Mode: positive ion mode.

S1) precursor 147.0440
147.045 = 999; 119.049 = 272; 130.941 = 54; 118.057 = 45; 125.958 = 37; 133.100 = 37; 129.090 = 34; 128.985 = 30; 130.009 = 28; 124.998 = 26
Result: The ion is C9H7O2+. Retention 197 s.
Assigned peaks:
119.049 C8H7O+ loss of CO
147.045 C9H7O2+ precursor

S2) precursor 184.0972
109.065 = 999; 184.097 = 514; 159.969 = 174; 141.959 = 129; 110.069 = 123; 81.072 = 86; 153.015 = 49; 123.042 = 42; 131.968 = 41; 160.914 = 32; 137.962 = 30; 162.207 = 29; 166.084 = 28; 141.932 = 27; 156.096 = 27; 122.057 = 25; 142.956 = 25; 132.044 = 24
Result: The ion is C9H14NO3+. Likely class: Carboxylic acids and derivatives. Retention 208 s.
Assigned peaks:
109.065 C7H9O+ loss of C2H5NO2
184.097 C9H14NO3+ precursor

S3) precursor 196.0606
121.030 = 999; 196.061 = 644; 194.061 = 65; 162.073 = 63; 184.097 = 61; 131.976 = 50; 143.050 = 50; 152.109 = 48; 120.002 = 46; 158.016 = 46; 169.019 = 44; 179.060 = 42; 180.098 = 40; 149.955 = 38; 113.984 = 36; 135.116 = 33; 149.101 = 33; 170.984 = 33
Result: The ion is C9H10NO4+. Retention 213 s.
Assigned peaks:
121.030 C7H5O2+ loss of C2H5NO2
196.061 C9H10NO4+ precursor

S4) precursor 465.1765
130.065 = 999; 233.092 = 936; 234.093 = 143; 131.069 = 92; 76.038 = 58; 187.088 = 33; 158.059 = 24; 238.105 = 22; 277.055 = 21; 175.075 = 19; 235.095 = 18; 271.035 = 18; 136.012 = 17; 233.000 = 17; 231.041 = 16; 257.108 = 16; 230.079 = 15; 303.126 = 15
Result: The ion is C24H25N4O6+. Retention 219 s.
Assigned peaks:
130.065 C9H8N+
233.092 C12H13N2O3+

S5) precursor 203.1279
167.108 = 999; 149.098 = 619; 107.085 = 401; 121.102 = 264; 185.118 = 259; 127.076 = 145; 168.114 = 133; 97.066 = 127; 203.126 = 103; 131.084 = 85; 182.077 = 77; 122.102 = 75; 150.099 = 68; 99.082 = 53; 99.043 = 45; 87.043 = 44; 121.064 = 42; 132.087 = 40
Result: C10H19O4+; most likely C10H18O4 as [M+H]+. No structure assigned. Retention 222 s.
Assigned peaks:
87.043 C4H7O2+
97.066 C6H9O+
99.043 C5H7O2+
99.082 C6H11O+
107.085 C8H11+ loss of C2H8O4
121.064 C8H9O+ loss of C2H10O3
121.102 C9H13+ loss of CH6O4
127.076 C7H11O2+ loss of C3H8O2
149.098 C10H13O+ loss of 3 H2O
167.108 C10H15O2+ loss of 2 H2O
185.118 C10H17O3+ loss of H2O

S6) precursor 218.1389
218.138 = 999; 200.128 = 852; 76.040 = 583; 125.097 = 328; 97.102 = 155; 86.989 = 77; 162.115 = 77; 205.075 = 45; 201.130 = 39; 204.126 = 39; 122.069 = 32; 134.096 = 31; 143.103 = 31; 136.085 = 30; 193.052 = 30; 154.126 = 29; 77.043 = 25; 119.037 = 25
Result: The ion is C10H20NO4+. Likely class: Carboxylic acids and derivatives. Retention 248 s.
Assigned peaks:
76.040 C2H6NO2+
97.102 C7H13+
125.097 C8H13O+ loss of C2H7NO3
200.128 C10H18NO3+ loss of H2O
218.138 C10H20NO4+ precursor

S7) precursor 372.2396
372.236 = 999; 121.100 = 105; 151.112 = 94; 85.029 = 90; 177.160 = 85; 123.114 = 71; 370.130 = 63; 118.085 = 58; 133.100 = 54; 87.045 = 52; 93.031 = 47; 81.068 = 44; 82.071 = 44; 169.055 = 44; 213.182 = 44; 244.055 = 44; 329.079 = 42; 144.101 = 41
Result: Lipid: CAR 12:2;O2 (C19H33NO6, [M+H]+). Retention 255 s.
Assigned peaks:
85.029 C4H5O2+
87.045 C4H7O2+
121.100 C9H13+
133.100 C10H13+
144.101 C7H14NO2+
151.112 C10H15O+
372.236 C19H34NO6+ precursor

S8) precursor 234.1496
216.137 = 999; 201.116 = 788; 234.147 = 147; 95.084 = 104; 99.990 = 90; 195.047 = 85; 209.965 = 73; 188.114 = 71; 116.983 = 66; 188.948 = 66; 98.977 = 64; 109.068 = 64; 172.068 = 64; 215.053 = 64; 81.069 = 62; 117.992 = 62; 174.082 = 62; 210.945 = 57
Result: The ion is C14H20NO2+. Retention 259 s.
Assigned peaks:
201.116 C13H15NO+•
216.137 C14H18NO+ loss of H2O
234.147 C14H20NO2+ precursor

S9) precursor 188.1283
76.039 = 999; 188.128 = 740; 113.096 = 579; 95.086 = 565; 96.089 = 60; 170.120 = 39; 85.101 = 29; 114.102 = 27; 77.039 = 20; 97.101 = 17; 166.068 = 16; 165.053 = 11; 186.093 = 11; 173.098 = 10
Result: C9H18NO3+; most likely C9H17NO3 as [M+H]+. No structure assigned. Likely class: Carboxylic acids and derivatives. Retention 262 s.
Assigned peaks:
76.039 C2H6NO2+
95.086 C7H11+ loss of C2H7NO3
113.096 C7H13O+ loss of C2H5NO2
188.128 C9H18NO3+ precursor
Structure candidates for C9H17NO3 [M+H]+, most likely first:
N-Heptanoylglycine, CCCCCCC(=O)NCC(=O)O: 0.08
4-methylhexanoylglycine, CCC(C)CCC(=O)NCC(=O)O: 0.03
other: 0.89

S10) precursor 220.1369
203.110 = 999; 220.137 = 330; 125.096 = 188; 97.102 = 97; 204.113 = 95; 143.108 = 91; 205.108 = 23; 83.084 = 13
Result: Ion formula probably C10H22NO2S+. Another ion of the same compound would help confirm this. Retention 263 s.
Assigned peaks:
97.102 C7H13+
125.096 C8H13O+ loss of C2H9NOS
143.108 C8H15O2+ loss of C2H7NS
203.110 C10H19O2S+ loss of NH3
220.137 C10H22NO2S+ precursor

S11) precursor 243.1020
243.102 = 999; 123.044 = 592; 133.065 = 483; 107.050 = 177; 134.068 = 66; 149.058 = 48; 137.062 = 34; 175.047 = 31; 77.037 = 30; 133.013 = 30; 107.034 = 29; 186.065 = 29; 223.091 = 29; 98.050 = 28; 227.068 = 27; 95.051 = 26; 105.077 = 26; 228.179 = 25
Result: The ion is C15H15O3+. Possibly formed in the source. Retention 265 s.
Assigned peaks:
107.050 C7H7O+
123.044 C7H7O2+
133.065 C9H9O+
243.102 C15H15O3+ precursor

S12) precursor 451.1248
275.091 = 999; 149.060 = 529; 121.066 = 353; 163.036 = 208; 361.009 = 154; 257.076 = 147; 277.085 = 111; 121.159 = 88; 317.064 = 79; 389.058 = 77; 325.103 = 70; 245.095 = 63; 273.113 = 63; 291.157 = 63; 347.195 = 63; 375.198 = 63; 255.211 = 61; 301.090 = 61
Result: The ion is C21H23O11+. Retention 279 s.
Assigned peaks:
121.066 C8H9O+
149.060 C9H9O2+
245.095 C18H13O+
273.113 C16H17O4+
275.091 C15H15O5+
277.085 C18H13O3+
301.090 C13H17O8+

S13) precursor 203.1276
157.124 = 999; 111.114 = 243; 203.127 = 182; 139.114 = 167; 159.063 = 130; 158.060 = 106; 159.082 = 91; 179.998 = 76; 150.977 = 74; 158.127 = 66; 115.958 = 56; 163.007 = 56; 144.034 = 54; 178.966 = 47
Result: C10H19O4+; most likely C10H18O4 as [M+H]+. No structure assigned. Retention 290 s.
Assigned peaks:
157.124 C9H17O2+ loss of CH2O2
203.127 C10H19O4+ precursor

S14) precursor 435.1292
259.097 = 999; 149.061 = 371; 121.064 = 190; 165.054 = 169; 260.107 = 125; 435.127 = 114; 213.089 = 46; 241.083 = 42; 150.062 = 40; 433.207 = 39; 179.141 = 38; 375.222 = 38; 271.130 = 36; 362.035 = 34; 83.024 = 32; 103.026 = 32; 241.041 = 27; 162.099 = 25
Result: C21H23O10+; most likely C21H22O10 as [M+H]+. No structure assigned. Likely class: Stilbenes. Retention 291 s.
Assigned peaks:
121.064 C8H9O+
149.061 C9H9O2+
165.054 C9H9O3+
259.097 C15H15O4+
260.107 C15H16O4+•
Structure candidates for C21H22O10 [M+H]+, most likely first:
CC(C(=O)c1ccc(OC2OC(C(=O)O)C(O)C(O)C2O)cc1O)c1ccc(O)cc1: 0.21
O=C(CCc1ccccc1O)c1cc(OC2OC(C(=O)O)C(O)C(O)C2O)ccc1O: 0.06
O=C(CCc1ccccc1O)c1cc(O)ccc1OC1OC(C(=O)O)C(O)C(O)C1O: 0.04
other: 0.69

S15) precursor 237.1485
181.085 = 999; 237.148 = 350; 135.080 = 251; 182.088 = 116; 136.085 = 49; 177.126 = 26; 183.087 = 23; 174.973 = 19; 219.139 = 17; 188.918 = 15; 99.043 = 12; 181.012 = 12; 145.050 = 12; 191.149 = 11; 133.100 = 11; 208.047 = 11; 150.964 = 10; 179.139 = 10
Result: The ion is C14H21O3+. Retention 317 s.
Assigned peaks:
135.080 C9H11O+
181.085 C10H13O3+ loss of C4H8
237.148 C14H21O3+ precursor

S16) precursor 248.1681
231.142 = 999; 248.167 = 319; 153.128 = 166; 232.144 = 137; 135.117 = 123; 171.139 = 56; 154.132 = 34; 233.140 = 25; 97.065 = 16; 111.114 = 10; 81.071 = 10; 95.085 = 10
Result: Ion formula probably C12H26NO2S+. Retention 325 s.
Assigned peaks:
135.117 C10H15+
153.128 C10H17O+ loss of C2H9NOS
171.139 C10H19O2+ loss of C2H7NS
231.142 C12H23O2S+ loss of NH3
248.167 C12H26NO2S+ precursor

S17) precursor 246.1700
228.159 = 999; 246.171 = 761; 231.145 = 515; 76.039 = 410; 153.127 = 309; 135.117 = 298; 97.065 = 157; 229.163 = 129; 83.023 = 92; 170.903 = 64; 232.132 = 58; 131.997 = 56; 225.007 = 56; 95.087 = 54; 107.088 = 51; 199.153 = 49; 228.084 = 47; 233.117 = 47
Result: The ion is C12H24NO4+. Likely class: Carboxylic acids and derivatives. Retention 328 s.
Assigned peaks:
76.039 C2H6NO2+
95.087 C7H11+
97.065 C6H9O+
135.117 C10H15+
153.127 C10H17O+ loss of C2H7NO3
228.159 C12H22NO3+ loss of H2O
246.171 C12H24NO4+ precursor

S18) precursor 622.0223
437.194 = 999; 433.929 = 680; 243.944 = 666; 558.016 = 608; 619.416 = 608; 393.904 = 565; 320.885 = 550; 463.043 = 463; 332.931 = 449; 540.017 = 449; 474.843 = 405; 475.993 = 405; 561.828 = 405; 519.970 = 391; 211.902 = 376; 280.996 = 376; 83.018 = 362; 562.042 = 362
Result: Unknown. Retention 439 s.

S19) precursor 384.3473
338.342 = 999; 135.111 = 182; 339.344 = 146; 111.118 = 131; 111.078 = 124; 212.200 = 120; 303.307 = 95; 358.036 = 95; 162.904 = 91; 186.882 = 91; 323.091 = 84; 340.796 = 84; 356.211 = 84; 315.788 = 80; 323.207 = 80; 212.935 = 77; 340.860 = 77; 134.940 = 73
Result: The ion is C23H46NO3+. Retention 652 s.
Assigned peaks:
111.118 C8H15+
212.200 C13H26NO+
303.307 C22H39+ loss of CH7NO3
338.342 C22H44NO+ loss of CH2O2

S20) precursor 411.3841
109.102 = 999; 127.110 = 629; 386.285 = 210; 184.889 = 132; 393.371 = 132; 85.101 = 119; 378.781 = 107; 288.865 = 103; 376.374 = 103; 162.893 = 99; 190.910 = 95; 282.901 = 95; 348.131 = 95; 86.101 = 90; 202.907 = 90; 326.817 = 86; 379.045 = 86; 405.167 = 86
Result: The ion is C26H51O3+. Retention 710 s.
Assigned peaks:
85.101 C6H13+
109.102 C8H13+
393.371 C26H49O2+ loss of H2O

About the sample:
MS platform: maXis
Run type: pooled QC
Project: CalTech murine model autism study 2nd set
